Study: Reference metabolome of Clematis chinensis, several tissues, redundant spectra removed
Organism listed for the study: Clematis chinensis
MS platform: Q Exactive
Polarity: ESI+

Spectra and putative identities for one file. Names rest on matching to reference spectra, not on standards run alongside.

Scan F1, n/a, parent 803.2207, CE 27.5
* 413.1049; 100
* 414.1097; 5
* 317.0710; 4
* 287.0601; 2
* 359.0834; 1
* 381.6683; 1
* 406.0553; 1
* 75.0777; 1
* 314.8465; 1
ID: Unknown.

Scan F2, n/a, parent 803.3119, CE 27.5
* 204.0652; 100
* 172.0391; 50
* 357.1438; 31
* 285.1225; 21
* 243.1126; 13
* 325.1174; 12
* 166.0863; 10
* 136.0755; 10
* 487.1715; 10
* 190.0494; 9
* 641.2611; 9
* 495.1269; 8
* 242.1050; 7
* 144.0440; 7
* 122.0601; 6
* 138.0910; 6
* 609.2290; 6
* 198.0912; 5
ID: Ion C41H47N4O13+, likely [M+H]+ of C41H46N4O13; structure open. Class: Tetrapyrroles and derivatives.
Assigned peaks: 641.2611 C35H37N4O8+ loss of C6H10O5; 487.1715 C24H27N2O9+; 357.1438 C19H21N2O5+; 325.1174 C18H17N2O4+; 285.1225 C16H17N2O3+; 243.1126 C14H15N2O2+; 204.0652 C11H10NO3+; 198.0912 C13H12NO+; 190.0494 C10H8NO3+; 172.0391 C10H6NO2+; 166.0863 C9H12NO2+; 144.0440 C9H6NO+; 138.0910 C8H12NO+; 136.0755 C8H10NO+; 122.0601 C7H8NO+

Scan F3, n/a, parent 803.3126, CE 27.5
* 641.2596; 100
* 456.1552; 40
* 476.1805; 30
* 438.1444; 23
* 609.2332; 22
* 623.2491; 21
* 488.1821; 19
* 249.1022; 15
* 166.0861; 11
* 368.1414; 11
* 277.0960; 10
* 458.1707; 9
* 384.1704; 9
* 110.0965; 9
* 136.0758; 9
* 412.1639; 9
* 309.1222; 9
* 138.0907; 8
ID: Ion C41H47N4O13+, likely [M+H]+ of C41H46N4O13; structure open. Class: Tetrapyrroles and derivatives.
Assigned peaks: 488.1821 C27H26N3O6+; 476.1805 C26H26N3O6+; 458.1707 C26H24N3O5+; 456.1552 C26H22N3O5+; 438.1444 C26H20N3O4+; 384.1704 C24H22N3O2+; 249.1022 C16H13N2O+; 166.0861 C9H12NO2+; 138.0907 C8H12NO+; 136.0758 C8H10NO+; 110.0965 C7H12N+

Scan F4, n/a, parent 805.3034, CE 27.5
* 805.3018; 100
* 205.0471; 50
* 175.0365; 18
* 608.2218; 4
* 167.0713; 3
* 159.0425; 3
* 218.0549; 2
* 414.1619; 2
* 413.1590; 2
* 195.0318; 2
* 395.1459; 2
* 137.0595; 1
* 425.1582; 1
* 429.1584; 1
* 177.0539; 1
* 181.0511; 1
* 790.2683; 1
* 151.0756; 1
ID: Unknown.

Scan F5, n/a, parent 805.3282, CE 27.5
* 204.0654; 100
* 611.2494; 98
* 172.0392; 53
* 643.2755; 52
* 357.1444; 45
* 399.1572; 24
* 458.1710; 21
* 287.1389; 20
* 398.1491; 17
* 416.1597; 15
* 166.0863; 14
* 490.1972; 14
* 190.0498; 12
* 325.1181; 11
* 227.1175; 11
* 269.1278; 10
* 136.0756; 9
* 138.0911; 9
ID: C41H48N4O13, [M+H]+: Ep-PxB-5 or an isomer (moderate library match). C=CC1=C(C)C(=Cc2[nH]c(C3c4[nH]c(Cc5[nH]c(C=O)c(C)c5CCOC5OC(CO)C(O)C(O)C5O)c(C)c4C(=O)C3C(=O)OC)c(CCC(=O)O)c2C)NC1=O.
Assigned peaks: 490.1972 C27H28N3O6+; 458.1710 C26H24N3O5+; 416.1597 C24H22N3O4+; 399.1572 C21H23N2O6+; 398.1491 C24H20N3O3+; 357.1444 C19H21N2O5+; 325.1181 C18H17N2O4+; 287.1389 C16H19N2O3+; 269.1278 C16H17N2O2+; 227.1175 C14H15N2O+; 204.0654 C11H10NO3+; 190.0498 C10H8NO3+; 166.0863 C9H12NO2+; 138.0911 C8H12NO+; 136.0756 C8H10NO+

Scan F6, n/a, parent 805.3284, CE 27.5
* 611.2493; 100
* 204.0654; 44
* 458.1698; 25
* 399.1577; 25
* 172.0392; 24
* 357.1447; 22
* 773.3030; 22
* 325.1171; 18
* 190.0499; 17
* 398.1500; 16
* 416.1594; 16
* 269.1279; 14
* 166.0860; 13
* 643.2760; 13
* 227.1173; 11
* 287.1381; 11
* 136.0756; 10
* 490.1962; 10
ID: [M+H]+ of C41H48N4O13. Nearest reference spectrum Ep-PxB-5, C=CC1=C(C)C(=Cc2[nH]c(C3c4[nH]c(Cc5[nH]c(C=O)c(C)c5CCOC5OC(CO)C(O)C(O)C5O)c(C)c4C(=O)C3C(=O)OC)c(CCC(=O)O)c2C)NC1=O; the fit is partial, so an isomer is as likely.
Assigned peaks: 773.3030 C40H45N4O12+ loss of CH4O; 490.1962 C27H28N3O6+; 458.1698 C26H24N3O5+; 416.1594 C24H22N3O4+; 398.1500 C24H20N3O3+; 357.1447 C19H21N2O5+; 325.1171 C15H19NO7+•; 287.1381 C16H19N2O3+; 269.1279 C16H17N2O2+; 227.1173 C14H15N2O+; 204.0654 C11H10NO3+; 190.0499 C10H8NO3+; 166.0860 C9H12NO2+; 136.0756 C8H10NO+

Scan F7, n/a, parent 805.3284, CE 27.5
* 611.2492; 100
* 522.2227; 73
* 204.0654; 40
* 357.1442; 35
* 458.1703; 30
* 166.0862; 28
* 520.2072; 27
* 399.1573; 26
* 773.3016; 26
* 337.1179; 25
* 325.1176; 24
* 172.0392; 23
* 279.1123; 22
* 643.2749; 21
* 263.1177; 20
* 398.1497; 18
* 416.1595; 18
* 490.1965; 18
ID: Ion C41H49N4O13+, likely [M+H]+ of C41H48N4O13; structure open. Class: Tetrapyrroles and derivatives.
Assigned peaks: 773.3016 C40H45N4O12+ loss of CH4O; 522.2227 C28H32N3O7+; 520.2072 C28H30N3O7+; 490.1965 C27H28N3O6+; 458.1703 C26H24N3O5+; 416.1595 C24H22N3O4+; 399.1573 C21H23N2O6+; 398.1497 C24H20N3O3+; 357.1442 C19H21N2O5+; 337.1179 C19H17N2O4+; 325.1176 C18H17N2O4+; 279.1123 C17H15N2O2+; 263.1177 C17H15N2O+; 204.0654 C11H10NO3+; 172.0392 C10H6NO2+; 166.0862 C9H12NO2+
Ranked candidates for C41H48N4O13 [M+H]+: Ep-PxB-5, C=CC1=C(C)C(=Cc2[nH]c(C3c4[nH]c(Cc5[nH]c(C=O)c(C)c5CCOC5OC(CO)C(O)C(O)C5O)c(C)c4C(=O)C3C(=O)OC)c(CCC(=O)O)c2C)NC1=O, p=30%; none of these, p=70%

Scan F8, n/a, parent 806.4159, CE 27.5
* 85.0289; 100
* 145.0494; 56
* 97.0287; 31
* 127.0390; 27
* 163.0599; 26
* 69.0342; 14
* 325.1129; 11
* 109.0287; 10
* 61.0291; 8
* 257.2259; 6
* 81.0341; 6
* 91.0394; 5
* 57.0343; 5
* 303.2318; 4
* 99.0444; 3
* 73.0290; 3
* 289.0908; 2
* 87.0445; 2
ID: Ion C38H64NO17+; neutral C38H60O17, RDBE 9; structure open.
Assigned peaks: 325.1129 C12H21O10+; 257.2259 C19H29+; 163.0599 C6H11O5+; 145.0494 C6H9O4+; 127.0390 C6H7O3+; 109.0287 C6H5O2+; 97.0287 C5H5O2+; 91.0394 C3H7O3+; 85.0289 C4H5O2+; 81.0341 C5H5O+; 69.0342 C4H5O+; 61.0291 C2H5O2+; 57.0343 C3H5O+
